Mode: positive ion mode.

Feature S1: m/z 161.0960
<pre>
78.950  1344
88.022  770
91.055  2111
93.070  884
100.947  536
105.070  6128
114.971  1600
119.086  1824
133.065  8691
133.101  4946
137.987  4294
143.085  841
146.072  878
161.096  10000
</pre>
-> Assigned ions: 133.065 C9H9O+, 105.070 C8H9+. Composition C11H13O+; not identified further. Confidence 1.00. Eluted at 442 s.

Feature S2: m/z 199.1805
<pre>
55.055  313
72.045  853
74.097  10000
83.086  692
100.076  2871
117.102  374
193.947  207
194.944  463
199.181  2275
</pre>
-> Fragments: 100.076 C5H10NO+, 83.086 C6H11+, 74.097 C4H12N+, 72.045 C3H6NO+. Likely formula C11H22N2O ([M+H]+, ion C11H23N2O+). Confidence 0.96. Eluted at 448 s.
Structure candidates for C11H22N2O [M+H]+, most likely first: 3-cyclohexyl-1,1-diethylurea, CCN(CC)C(=O)NC1CCCCC1, p=0.20; other, p=0.80

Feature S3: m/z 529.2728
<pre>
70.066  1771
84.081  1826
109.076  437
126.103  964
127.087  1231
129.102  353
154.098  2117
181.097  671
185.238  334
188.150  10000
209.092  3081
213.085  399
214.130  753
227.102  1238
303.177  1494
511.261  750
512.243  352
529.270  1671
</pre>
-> Assigned ions: 209.092 C10H13N2O3+, 188.150 C7H18N5O+, 154.098 C7H12N3O+, 84.081 C5H10N+. Formula C21H36N8O8 ([M+H]+), rings plus double bonds: 8. No structure assigned. Eluted at 442 s.

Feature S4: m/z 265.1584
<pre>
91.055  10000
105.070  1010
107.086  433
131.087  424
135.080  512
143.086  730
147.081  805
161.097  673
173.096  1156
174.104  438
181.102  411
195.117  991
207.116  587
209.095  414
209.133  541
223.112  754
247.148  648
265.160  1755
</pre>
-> Fragments: 173.096 C12H13O+, 91.055 C7H7+. Composition C19H21O+; not identified further. Confidence 0.99. Eluted at 449 s.

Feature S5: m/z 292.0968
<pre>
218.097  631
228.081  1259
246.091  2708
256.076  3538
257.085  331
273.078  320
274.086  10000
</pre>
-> Likely formula C18H13NO3 ([M+H]+, ion C18H14NO3+). Confidence 0.93. Eluted at 460 s.

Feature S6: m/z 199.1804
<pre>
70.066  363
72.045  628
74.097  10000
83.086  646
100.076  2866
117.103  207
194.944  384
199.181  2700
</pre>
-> Fragment formulas: 100.076 C5H10NO+, 74.097 C4H12N+. Likely formula C11H22N2O ([M+H]+, ion C11H23N2O+). Confidence 0.96. Eluted at 454 s.
Structure candidates for C11H22N2O [M+H]+, most likely first: 3-cyclohexyl-1,1-diethylurea, CCN(CC)C(=O)NC1CCCCC1, p=0.20; other, p=0.80

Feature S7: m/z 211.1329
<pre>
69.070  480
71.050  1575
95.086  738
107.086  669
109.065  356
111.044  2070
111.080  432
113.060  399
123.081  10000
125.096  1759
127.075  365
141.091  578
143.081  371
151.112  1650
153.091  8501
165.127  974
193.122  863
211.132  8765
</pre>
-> Assigned ions: 153.091 C9H13O2+, 123.081 C8H11O+, 111.044 C6H7O2+. Composition C12H19O3+; not identified further. Confidence 1.00. Eluted at 471 s.

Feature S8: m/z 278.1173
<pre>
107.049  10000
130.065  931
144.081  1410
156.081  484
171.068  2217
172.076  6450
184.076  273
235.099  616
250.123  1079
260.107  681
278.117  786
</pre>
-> Assigned ions: 250.123 C17H16NO+, 172.076 C11H10NO+, 144.081 C10H10N+, 107.049 C7H7O+. Composition C18H16NO2+; not identified further. Confidence 1.00. Eluted at 453 s.

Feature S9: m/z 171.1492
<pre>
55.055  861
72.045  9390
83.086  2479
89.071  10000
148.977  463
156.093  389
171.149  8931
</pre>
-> Main product ions: 89.071 C3H9N2O+, 83.086 C6H11+, 72.045 C3H6NO+, 55.055 C4H7+. Likely formula C9H18N2O ([M+H]+, ion C9H19N2O+). Confidence 0.90. Eluted at 458 s.
Structure candidates for C9H18N2O [M+H]+, most likely first: 3-Cyclohexyl-1,1-dimethylurea, CN(C)C(=O)NC1CCCCC1, p=0.28; other, p=0.72

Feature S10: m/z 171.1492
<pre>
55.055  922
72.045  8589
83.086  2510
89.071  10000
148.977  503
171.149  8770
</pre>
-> Fragment formulas: 89.071 C3H9N2O+, 83.086 C6H11+, 72.045 C3H6NO+, 55.055 C4H7+. Likely formula C9H18N2O ([M+H]+, ion C9H19N2O+). Confidence 0.91. Eluted at 464 s.
Structure candidates for C9H18N2O [M+H]+, most likely first: 3-Cyclohexyl-1,1-dimethylurea, CN(C)C(=O)NC1CCCCC1, p=0.28; other, p=0.72

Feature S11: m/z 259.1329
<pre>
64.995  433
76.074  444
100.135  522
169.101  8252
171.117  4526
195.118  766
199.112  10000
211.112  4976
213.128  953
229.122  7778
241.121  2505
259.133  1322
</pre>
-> Fragment formulas: 229.122 C15H17O2+, 213.128 C15H17O+, 211.112 C15H15O+, 199.112 C14H15O+, 171.117 C13H15+, 169.101 C13H13+. Composition C16H19O3+; not identified further. Confidence 0.98. Eluted at 431 s.

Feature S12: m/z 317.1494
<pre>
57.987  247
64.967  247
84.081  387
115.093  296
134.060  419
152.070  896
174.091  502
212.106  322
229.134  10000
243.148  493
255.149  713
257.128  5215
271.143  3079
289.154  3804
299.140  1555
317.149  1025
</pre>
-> Fragments: 299.140 C17H19N2O3+, 289.154 C16H21N2O3+, 257.128 C15H17N2O2+, 229.134 C14H17N2O+. Likely formula C17H20N2O4 ([M+H]+, ion C17H21N2O4+). Confidence 0.86. Eluted at 437 s.
Structure candidates for C17H20N2O4 [M+H]+, most likely first: CCC1=C(C)C(=O)NC1=Cc1[nH]c(C=O)c(CCC(=O)O)c1C (in silico), p=0.11; CCC1=C(C)C(=Cc2[nH]c(C=O)c(CCC(=O)O)c2C)NC1=O (in silico), p=0.05; other, p=0.84

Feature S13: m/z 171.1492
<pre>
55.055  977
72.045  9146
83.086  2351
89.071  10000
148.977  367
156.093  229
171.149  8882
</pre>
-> Fragment formulas: 89.071 C3H9N2O+, 83.086 C6H11+, 72.045 C3H6NO+. Likely formula C9H18N2O ([M+H]+, ion C9H19N2O+). Confidence 0.91. Eluted at 435 s.
Structure candidates for C9H18N2O [M+H]+, most likely first: 3-Cyclohexyl-1,1-dimethylurea, CN(C)C(=O)NC1CCCCC1, p=0.28; other, p=0.72

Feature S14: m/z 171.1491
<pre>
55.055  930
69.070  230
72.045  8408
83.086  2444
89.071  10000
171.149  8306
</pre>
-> Likely formula C9H18N2O ([M+H]+, ion C9H19N2O+). Confidence 0.91. Eluted at 452 s.
Structure candidates for C9H18N2O [M+H]+, most likely first: 3-Cyclohexyl-1,1-dimethylurea, CN(C)C(=O)NC1CCCCC1, p=0.28; other, p=0.72

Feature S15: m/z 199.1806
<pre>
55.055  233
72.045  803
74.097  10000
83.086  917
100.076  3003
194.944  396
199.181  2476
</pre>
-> Fragments: 100.076 C5H10NO+, 83.086 C6H11+, 74.097 C4H12N+, 72.045 C3H6NO+. Likely formula C11H22N2O ([M+H]+, ion C11H23N2O+). Confidence 0.96. Eluted at 465 s.
Structure candidates for C11H22N2O [M+H]+, most likely first: 3-cyclohexyl-1,1-diethylurea, CCN(CC)C(=O)NC1CCCCC1, p=0.20; other, p=0.80

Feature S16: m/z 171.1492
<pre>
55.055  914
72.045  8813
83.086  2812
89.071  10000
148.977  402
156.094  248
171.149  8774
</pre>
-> Assigned ions: 89.071 C3H9N2O+, 83.086 C6H11+, 72.045 C3H6NO+, 55.055 C4H7+. Likely formula C9H18N2O ([M+H]+, ion C9H19N2O+). Confidence 0.91. Eluted at 423 s.
Structure candidates for C9H18N2O [M+H]+, most likely first: 3-Cyclohexyl-1,1-dimethylurea, CN(C)C(=O)NC1CCCCC1, p=0.28; other, p=0.72

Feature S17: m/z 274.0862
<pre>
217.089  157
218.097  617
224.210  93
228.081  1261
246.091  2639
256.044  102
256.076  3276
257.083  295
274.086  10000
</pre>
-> Assigned ions: 256.076 C18H10NO+, 246.091 C17H12NO+, 228.081 C17H10N+. Composition C18H12NO2+; not identified further. Confidence 1.00. Eluted at 462 s.

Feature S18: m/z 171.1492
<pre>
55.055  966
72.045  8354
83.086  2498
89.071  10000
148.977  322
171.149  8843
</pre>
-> Likely formula C9H18N2O ([M+H]+, ion C9H19N2O+). Confidence 0.91. Eluted at 440 s.
Structure candidates for C9H18N2O [M+H]+, most likely first: 3-Cyclohexyl-1,1-dimethylurea, CN(C)C(=O)NC1CCCCC1, p=0.28; other, p=0.72

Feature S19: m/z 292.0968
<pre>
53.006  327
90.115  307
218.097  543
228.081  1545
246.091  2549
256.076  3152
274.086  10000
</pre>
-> Fragment formulas: 274.086 C18H12NO2+, 256.076 C18H10NO+, 246.091 C17H12NO+. Likely formula C18H13NO3 ([M+H]+, ion C18H14NO3+). Confidence 0.93. Eluted at 471 s.

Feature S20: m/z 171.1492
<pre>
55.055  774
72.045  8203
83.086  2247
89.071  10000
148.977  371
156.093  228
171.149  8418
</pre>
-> Assigned ions: 89.071 C3H9N2O+, 83.086 C6H11+, 72.045 C3H6NO+, 55.055 C4H7+. Likely formula C9H18N2O ([M+H]+, ion C9H19N2O+). Confidence 0.91. Eluted at 429 s.
Structure candidates for C9H18N2O [M+H]+, most likely first: 3-Cyclohexyl-1,1-dimethylurea, CN(C)C(=O)NC1CCCCC1, p=0.28; other, p=0.72

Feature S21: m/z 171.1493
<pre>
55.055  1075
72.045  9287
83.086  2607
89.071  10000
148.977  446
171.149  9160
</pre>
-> Fragments: 89.071 C3H9N2O+, 83.086 C6H11+, 72.045 C3H6NO+, 55.055 C4H7+. Likely formula C9H18N2O ([M+H]+, ion C9H19N2O+). Confidence 0.91. Eluted at 469 s.
Structure candidates for C9H18N2O [M+H]+, most likely first: 3-Cyclohexyl-1,1-dimethylurea, CN(C)C(=O)NC1CCCCC1, p=0.28; other, p=0.72

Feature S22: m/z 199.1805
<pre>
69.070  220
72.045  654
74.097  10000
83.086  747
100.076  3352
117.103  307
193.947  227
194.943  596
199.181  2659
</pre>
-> Assigned ions: 100.076 C5H10NO+, 83.086 C6H11+, 74.097 C4H12N+, 72.045 C3H6NO+. Likely formula C11H22N2O ([M+H]+, ion C11H23N2O+). Confidence 0.96. Eluted at 428 s.
Structure candidates for C11H22N2O [M+H]+, most likely first: 3-cyclohexyl-1,1-diethylurea, CCN(CC)C(=O)NC1CCCCC1, p=0.20; other, p=0.80

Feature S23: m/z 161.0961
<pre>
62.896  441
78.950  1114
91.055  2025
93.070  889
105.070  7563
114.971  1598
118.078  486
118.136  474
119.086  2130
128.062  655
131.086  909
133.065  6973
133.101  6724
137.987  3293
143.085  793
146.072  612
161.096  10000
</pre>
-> Assigned ions: 133.101 C10H13+, 133.065 C9H9O+, 119.086 C9H11+, 105.070 C8H9+. Composition C11H13O+; not identified further. Confidence 1.00. Eluted at 455 s.

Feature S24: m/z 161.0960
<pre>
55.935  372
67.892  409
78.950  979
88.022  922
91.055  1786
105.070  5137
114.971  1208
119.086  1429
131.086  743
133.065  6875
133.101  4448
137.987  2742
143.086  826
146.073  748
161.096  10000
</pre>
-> Fragments: 133.065 C9H9O+, 105.070 C8H9+. Composition C11H13O+; not identified further. Confidence 1.00. Eluted at 436 s.

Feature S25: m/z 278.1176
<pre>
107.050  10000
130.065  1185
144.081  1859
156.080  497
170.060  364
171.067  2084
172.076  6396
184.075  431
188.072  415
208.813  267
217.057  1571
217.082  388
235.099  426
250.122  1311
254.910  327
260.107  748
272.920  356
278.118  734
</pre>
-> Main product ions: 172.076 C11H10NO+, 144.081 C10H10N+, 107.050 C7H7O+. Composition C18H16NO2+; not identified further. Confidence 1.00. Eluted at 458 s.

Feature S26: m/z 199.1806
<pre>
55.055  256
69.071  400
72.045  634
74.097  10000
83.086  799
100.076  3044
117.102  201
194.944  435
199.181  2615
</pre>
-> Fragments: 100.076 C5H10NO+, 83.086 C6H11+, 74.097 C4H12N+, 72.045 C3H6NO+. Likely formula C11H22N2O ([M+H]+, ion C11H23N2O+). Confidence 0.96. Eluted at 460 s.
Structure candidates for C11H22N2O [M+H]+, most likely first: 3-cyclohexyl-1,1-diethylurea, CCN(CC)C(=O)NC1CCCCC1, p=0.20; other, p=0.80

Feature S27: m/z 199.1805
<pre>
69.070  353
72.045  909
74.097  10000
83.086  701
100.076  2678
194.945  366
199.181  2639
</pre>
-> Fragment formulas: 100.076 C5H10NO+, 74.097 C4H12N+. Likely formula C11H22N2O ([M+H]+, ion C11H23N2O+). Likely class: Organic carbonic acids and derivatives. Confidence 0.96. Eluted at 471 s.
Structure candidates for C11H22N2O [M+H]+, most likely first: 3-cyclohexyl-1,1-diethylurea, CCN(CC)C(=O)NC1CCCCC1, p=0.20; other, p=0.80

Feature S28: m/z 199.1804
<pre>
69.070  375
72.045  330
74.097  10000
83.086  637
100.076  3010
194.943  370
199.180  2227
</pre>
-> Likely formula C11H22N2O ([M+H]+, ion C11H23N2O+). Likely class: Organic carbonic acids and derivatives. Confidence 0.96. Eluted at 440 s.
Structure candidates for C11H22N2O [M+H]+, most likely first: 3-cyclohexyl-1,1-diethylurea, CCN(CC)C(=O)NC1CCCCC1, p=0.20; other, p=0.80

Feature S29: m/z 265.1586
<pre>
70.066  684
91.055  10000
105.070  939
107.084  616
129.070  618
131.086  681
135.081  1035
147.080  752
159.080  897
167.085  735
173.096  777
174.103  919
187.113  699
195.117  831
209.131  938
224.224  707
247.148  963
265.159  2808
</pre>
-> Composition C19H21O+; not identified further. Confidence 0.99. Eluted at 440 s.

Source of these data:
Organism or sample type: Nodularia sphaerocarpa PCC 7804
Mass spectrometer: Q Exactive HF
Preparation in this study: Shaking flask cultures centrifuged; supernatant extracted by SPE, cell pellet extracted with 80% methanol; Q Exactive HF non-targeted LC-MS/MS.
Sample metadata: extract: solid phase extraction; material: culture supernatant; setting: shaking flask culture
Dataset: Non-targeted metabolomics with extracts of 20 cyanobacterial strains - contribution to microbeMASST
Repository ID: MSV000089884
